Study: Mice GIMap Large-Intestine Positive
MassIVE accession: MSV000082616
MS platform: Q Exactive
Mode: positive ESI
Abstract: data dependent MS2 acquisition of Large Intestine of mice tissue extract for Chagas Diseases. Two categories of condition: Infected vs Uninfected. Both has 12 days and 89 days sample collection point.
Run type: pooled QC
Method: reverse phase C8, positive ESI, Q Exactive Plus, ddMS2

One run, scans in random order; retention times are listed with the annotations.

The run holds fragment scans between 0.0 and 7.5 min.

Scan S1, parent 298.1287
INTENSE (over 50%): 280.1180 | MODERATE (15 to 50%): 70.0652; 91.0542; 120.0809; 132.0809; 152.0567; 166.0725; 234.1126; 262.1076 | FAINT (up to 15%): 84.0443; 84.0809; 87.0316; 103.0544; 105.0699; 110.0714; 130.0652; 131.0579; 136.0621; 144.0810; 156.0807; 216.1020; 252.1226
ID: Main product ions: 280.1180 C14H18NO5+, 262.1076 C14H16NO4+, 234.1126 C13H16NO3+. Likely formula C14H19NO6 ([M+H]+, ion C14H20NO6+). Observed at 0.8 min.
Structure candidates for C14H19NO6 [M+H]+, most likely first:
0.24 O=C(O)C(Cc1ccccc1)NCC1(O)OCC(O)C1O
0.19 O=C(O)C(Cc1ccccc1)NCC(=O)C(O)C(O)CO
0.57 something else

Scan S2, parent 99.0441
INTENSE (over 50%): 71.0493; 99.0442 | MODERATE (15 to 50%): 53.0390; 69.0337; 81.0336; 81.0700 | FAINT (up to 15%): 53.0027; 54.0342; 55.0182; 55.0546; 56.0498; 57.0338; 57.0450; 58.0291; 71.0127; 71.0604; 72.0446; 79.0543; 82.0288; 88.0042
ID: Fragments: 71.0493 C4H7O+, 69.0337 C4H5O+, 53.0390 C4H5+. The ion is C5H7O2+. May be an in-source fragment. Observed at 0.2 min.

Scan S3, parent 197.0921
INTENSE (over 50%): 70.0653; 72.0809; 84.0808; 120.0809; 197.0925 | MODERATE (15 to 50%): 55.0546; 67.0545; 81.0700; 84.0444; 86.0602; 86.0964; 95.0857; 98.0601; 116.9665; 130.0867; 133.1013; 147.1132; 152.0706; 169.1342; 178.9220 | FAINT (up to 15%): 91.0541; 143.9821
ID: Peaks explained: 120.0809 C8H10N+, 84.0808 C5H10N+, 72.0809 C4H10N+, 70.0653 C4H8N+. The ion is C9H13N2O3+. Observed at 0.6 min.

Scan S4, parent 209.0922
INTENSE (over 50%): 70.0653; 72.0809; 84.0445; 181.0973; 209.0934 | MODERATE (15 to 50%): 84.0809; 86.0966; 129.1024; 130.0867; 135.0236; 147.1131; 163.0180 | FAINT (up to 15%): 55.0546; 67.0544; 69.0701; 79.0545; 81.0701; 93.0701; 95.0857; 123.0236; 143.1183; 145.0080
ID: Fragment formulas: 181.0973 C9H13N2O2+, 70.0653 C4H8N+. The ion is C10H13N2O3+. Observed at 1.4 min.
Structure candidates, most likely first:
0.12 Cyclo(Pro-Glu), O=C(O)CCC1NC(=O)C2CCCN2C1=O as [M+H-H2O]+
0.07 1,7-diazatricyclo[7.3.0.03,7]dodecane-2,6,8-trione, O=C1C2CCC(=O)N2C(=O)C2CCCN12 as [M+H]+
0.06 PyroGlu-Pro, O=C1CCC(C(=O)N2CCCC2C(=O)O)N1 as [M+H-H2O]+
0.75 something else

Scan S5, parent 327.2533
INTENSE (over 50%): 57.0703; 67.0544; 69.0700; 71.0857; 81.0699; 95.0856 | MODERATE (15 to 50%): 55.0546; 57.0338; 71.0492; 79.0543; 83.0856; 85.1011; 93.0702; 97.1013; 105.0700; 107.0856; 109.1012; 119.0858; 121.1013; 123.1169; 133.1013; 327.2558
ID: Fragments: 95.0856 C7H11+, 81.0699 C6H9+, 71.0857 C5H11+, 69.0700 C5H9+, 67.0544 C5H7+, 57.0703 C4H9+. Likely formula C19H34O4 ([M+H]+, ion C19H35O4+). Observed at 0.2 min.

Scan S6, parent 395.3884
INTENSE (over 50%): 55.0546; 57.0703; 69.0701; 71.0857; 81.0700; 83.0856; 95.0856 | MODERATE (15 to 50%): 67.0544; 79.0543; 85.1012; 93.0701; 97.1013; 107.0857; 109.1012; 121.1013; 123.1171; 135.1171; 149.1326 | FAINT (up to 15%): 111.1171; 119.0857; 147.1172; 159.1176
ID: Fragment formulas: 83.0856 C6H11+, 57.0703 C4H9+. The ion is C26H51O2+. Observed at 0.1 min.

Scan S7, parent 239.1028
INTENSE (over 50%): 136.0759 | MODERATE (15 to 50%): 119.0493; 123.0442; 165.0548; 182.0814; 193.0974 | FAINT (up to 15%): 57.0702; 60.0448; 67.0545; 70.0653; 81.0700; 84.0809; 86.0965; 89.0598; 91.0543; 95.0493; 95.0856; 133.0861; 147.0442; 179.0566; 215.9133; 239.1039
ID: The precursor loses CH2O2 (formic acid (or H2O + CO)) to 193.0974. Marker ions: 136.0759 tyrosine immonium. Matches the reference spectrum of Gly-Tyr. Formula C11H14N2O4, ion [M+H]+, structure NCC(=O)NC(Cc1ccc(O)cc1)C(=O)O. Observed at 0.6 min.

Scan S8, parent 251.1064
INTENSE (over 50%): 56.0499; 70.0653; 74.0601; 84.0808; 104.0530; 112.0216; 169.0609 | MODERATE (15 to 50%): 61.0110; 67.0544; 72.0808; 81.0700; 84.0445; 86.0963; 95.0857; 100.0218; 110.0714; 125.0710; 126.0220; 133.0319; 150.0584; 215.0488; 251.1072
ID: Main product ions: 169.0609 C7H9N2O3+, 112.0216 C5H6NS+, 104.0530 C4H10NS+, 74.0601 C3H8NO+, 70.0653 C4H8N+, 56.0499 C3H6N+. Likely formula C9H18N2O4S ([M+H]+, ion C9H19N2O4S+). Observed at 0.4 min.
Structure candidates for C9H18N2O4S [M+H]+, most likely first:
0.50 H-Met-Thr-OH, CSCCC(N)C(=O)NC(C(=O)O)C(C)O
0.50 something else

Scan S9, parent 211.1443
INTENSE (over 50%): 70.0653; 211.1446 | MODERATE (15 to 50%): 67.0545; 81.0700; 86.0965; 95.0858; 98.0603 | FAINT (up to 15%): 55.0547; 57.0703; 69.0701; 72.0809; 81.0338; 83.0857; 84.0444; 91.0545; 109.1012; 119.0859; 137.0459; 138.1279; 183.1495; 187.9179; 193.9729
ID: Peaks explained: 86.0965 C5H12N+, 70.0653 C4H8N+. Likely formula C11H18N2O2 ([M+H]+, ion C11H19N2O2+). Observed at 1.4 min.
Structure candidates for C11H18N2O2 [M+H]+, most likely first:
0.48 Cyclo(proline-leucine), CC(C)CC1NC(=O)C2CCCN2C1=O
0.52 something else

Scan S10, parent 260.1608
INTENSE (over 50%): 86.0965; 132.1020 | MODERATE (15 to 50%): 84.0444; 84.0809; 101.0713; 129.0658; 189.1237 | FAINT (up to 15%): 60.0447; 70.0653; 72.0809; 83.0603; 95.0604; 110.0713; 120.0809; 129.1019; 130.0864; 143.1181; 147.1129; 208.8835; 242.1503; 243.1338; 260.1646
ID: Assigned ions: 189.1237 C8H17N2O3+, 143.1181 C7H15N2O+, 132.1020 C6H14NO2+, 86.0965 C5H12N+, 84.0809 C5H10N+, 84.0444 C4H6NO+. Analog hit: Gly-Ile | CCC(C)C(NC(=O)CN)C(=O)O | [M+H]+ | delta +71.0371 | +C3H5NO. 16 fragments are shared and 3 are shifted. So [M+H]+ of C11H21N3O4. The scaffold is a hypothesis. Observed at 1.6 min.

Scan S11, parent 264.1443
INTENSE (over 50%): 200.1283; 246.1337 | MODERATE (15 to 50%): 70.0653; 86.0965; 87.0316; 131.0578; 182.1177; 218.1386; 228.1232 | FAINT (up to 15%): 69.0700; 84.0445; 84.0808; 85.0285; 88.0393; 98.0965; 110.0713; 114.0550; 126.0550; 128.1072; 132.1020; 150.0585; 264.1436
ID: Fragments: 246.1337 C11H20NO5+, 200.1283 C10H18NO3+. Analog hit: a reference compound | CC(C)(C)C(N)C(=O)OCC(=O)C(O)C(O)C(O)CO | [M+H]+ | delta -30.0106 | -CH2O. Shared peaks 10, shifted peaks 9. That gives C11H21NO6 ([M+H]+). Treat the relationship as a lead only. Observed at 0.5 min.

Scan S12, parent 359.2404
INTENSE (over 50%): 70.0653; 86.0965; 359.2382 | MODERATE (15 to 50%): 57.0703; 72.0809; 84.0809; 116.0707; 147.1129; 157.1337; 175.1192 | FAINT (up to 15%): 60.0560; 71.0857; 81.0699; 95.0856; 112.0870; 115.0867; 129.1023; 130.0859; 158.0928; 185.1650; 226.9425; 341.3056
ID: Main product ions: 175.1192 C6H15N4O2+, 86.0965 C5H12N+, 70.0653 C4H8N+. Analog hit: leucylisoleucylarginine | CCC(C)C(NC(=O)C(N)CC(C)C)C(=O)NC(CCCN=C(N)N)C(=O)O | [M+H]+ | delta -42.0470 | -C3H6. (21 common, 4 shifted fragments) That gives C15H30N6O4 ([M+H]+). The formula is firmer than the structure. Observed at 0.4 min.

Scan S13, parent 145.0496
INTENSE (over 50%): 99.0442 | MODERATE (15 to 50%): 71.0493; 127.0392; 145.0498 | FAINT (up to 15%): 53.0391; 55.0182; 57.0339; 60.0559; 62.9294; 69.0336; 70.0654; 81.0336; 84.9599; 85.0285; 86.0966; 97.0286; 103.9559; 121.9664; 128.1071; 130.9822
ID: Fragment formulas: 99.0442 C5H7O2+, 71.0493 C4H7O+. Level 3: related to the [M+H-H2O]+ ion of Monomethyl glutaric acid, COC(=O)CCCC(=O)O, with +O (+15.9949 Da). (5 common, 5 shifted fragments) That gives C6H9O4+. The link is tentative. Observed at 0.4 min.

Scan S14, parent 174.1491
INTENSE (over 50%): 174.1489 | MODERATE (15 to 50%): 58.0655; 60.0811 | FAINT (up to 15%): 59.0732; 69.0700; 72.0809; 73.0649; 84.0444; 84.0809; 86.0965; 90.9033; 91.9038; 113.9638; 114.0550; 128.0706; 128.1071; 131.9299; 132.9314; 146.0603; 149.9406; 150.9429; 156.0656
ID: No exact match. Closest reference: Valine betaine, CC(C)C(C(=O)[O-])[N+](C)(C)C ([M+H]+ 160.1332), shifted by +14.0157 (+CH2). (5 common, 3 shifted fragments) So [M+H]+ of C9H19NO2. Treat the relationship as a lead only. Observed at 0.6 min.

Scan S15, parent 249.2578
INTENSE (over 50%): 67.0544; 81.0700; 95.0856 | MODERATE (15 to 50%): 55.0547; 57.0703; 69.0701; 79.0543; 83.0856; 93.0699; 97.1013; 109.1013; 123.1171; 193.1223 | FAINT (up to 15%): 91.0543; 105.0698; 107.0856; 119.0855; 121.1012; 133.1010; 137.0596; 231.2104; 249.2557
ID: Fragments: 95.0856 C7H11+, 81.0700 C6H9+, 67.0544 C5H7+. The ion is C18H33+. Observed at 0.1 min.

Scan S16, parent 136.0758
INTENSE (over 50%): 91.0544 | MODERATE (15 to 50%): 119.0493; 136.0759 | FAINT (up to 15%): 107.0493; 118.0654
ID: Fragments: 119.0493 C8H7O+, 91.0544 C7H7+. The ion is C8H10NO+. May be an in-source fragment. Observed at 0.4 min.

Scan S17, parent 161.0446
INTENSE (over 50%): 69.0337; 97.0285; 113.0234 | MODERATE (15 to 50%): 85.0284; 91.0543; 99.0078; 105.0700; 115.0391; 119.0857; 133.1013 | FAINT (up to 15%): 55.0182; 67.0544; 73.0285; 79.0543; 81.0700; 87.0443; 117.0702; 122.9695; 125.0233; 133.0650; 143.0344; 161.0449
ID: Fragment formulas: 113.0234 C5H5O3+, 97.0285 C5H5O2+, 69.0337 C4H5O+. The ion is C6H9O5+. Observed at 0.1 min.
Structure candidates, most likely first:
0.24 Glucono-1,5-lactone, O=C1OC(CO)C(O)C(O)C1O as [M+H-H2O]+
0.11 ribo-Hexos-3-ulose, O=CC(O)C(=O)C(O)C(O)CO as [M+H-H2O]+
0.09 3-dehydrolevoglucosan, O=C1C(O)C2COC(O2)C1O as [M+H]+
0.05 Gluconic acid, O=C(O)C(O)C(O)C(O)C(O)CO as [M+H-2H2O]+
0.51 something else

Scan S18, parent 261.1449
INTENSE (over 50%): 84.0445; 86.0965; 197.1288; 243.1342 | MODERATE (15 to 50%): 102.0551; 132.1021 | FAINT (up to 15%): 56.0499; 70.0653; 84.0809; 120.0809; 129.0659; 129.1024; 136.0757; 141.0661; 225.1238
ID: Peaks explained: 243.1342 C11H19N2O4+, 197.1288 C10H17N2O2+, 86.0965 C5H12N+, 84.0445 C4H6NO+. Likely formula C11H20N2O5 ([M+H]+, ion C11H21N2O5+). Observed at 1.0 min.
Structure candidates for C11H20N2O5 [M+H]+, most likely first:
0.43 glutamylisoleucine, CCC(C)C(NC(=O)C(N)CCC(=O)O)C(=O)O
0.03 Glu-Leu, CC(C)CC(NC(=O)C(N)CCC(=O)O)C(=O)O
0.03 gamma-Glu-Ile, CCC(C)C(NC(=O)CCC(N)C(=O)O)C(=O)O
0.51 something else

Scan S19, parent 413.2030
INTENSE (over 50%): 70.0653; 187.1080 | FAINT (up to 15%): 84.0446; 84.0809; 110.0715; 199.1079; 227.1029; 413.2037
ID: Assigned ions: 227.1029 C10H15N2O4+, 199.1079 C9H15N2O3+, 187.1080 C8H15N2O3+, 70.0653 C4H8N+. Likely formula C18H28N4O7 ([M+H]+, ion C18H29N4O7+). Observed at 0.6 min.
Structure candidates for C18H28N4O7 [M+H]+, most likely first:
0.20 CC(NC(=O)C1CCCN1C(=O)C(CCC(=O)O)NC(=O)C1CCCN1)C(=O)O (in silico)
0.80 something else

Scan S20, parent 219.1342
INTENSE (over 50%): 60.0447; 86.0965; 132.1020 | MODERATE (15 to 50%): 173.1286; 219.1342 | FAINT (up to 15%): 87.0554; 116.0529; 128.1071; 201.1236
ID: Diagnostic: 86.0965 leucine/isoleucine immonium. Level 2: Serylleucine | C9H18N2O4 | [M+H]+ | CC(C)CC(NC(=O)C(N)CO)C(=O)O Isomers are not excluded. Observed at 0.8 min.

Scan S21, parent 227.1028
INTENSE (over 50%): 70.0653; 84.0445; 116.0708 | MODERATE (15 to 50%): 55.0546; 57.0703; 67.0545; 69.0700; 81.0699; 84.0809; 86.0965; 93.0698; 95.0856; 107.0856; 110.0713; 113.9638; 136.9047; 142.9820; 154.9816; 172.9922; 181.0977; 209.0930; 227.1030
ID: Fragment formulas: 84.0445 C4H6NO+, 70.0653 C4H8N+. Likely formula C10H14N2O4 ([M+H]+, ion C10H15N2O4+). Observed at 1.1 min.
Structure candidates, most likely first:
0.10 PyroGlu-Pro, O=C1CCC(C(=O)N2CCCC2C(=O)O)N1 as [M+H]+
0.09 Glu-Pro, NC(CCC(=O)O)C(=O)N1CCCC1C(=O)O as [M+H-H2O]+
0.06 Cyclo(Pro-Glu), O=C(O)CCC1NC(=O)C2CCCN2C1=O as [M+H]+
0.75 something else

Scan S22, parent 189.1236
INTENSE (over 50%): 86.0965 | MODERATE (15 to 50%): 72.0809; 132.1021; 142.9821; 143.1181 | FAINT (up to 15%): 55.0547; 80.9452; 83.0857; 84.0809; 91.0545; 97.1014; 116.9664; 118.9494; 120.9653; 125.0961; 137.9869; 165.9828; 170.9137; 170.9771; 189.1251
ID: Assigned ions: 143.1181 C7H15N2O+, 132.1021 C6H14NO2+, 86.0965 C5H12N+, 84.0809 C5H10N+, 72.0809 C4H10N+, 55.0547 C4H7+. Level 3: related to the [M+H]+ ion of Gly-Val, CC(C)C(NC(=O)CN)C(=O)O, with +CH2 (+14.0157 Da). 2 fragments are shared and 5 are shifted. Ion C8H17N2O3+, neutral C8H16N2O3. The formula is firmer than the structure. Observed at 1.0 min.

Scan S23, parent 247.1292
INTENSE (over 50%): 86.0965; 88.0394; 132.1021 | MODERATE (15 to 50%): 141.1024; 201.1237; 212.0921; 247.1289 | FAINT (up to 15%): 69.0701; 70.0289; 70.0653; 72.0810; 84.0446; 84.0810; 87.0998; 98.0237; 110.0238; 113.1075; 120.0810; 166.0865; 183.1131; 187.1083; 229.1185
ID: Peaks explained: 132.1021 C6H14NO2+, 88.0394 C3H6NO2+, 86.0965 C5H12N+. Putatively aspartylleucine (C10H18N2O5, [M+H]+): CC(C)CC(NC(=O)C(N)CC(=O)O)C(=O)O No standard was run, so an isomer is possible. Observed at 1.0 min.

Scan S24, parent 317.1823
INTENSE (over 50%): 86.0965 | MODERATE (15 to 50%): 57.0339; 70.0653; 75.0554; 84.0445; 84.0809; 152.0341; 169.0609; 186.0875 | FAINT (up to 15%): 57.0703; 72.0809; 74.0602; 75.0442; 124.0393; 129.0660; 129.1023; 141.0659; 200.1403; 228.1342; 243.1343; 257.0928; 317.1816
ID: Assigned ions: 186.0875 C7H12N3O3+, 86.0965 C5H12N+, 84.0445 C4H6NO+, 75.0554 C2H7N2O+. Likely formula C13H24N4O5 ([M+H]+, ion C13H25N4O5+). Observed at 1.0 min.
Structure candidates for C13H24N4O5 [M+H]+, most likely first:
0.31 Gly-Gln-Ile, CCC(C)C(NC(=O)C(CCC(N)=O)NC(=O)CN)C(=O)O
0.05 Gly-Gln-Leu, CC(C)CC(NC(=O)C(CCC(N)=O)NC(=O)CN)C(=O)O
0.64 something else

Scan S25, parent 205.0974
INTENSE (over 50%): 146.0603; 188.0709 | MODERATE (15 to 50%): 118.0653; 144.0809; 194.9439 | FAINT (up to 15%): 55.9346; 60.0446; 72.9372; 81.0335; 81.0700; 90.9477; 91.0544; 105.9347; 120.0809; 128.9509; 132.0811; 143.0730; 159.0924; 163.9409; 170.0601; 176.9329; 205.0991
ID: Main product ions: 188.0709 C11H10NO2+, 146.0603 C9H8NO+, 144.0809 C10H10N+, 118.0653 C8H8N+. Likely formula C11H12N2O2 ([M+H]+, ion C11H13N2O2+). Observed at 1.8 min.
Structure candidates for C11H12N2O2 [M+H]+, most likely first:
0.34 Tryptophan, NC(Cc1c[nH]c2ccccc12)C(=O)O
0.66 something else
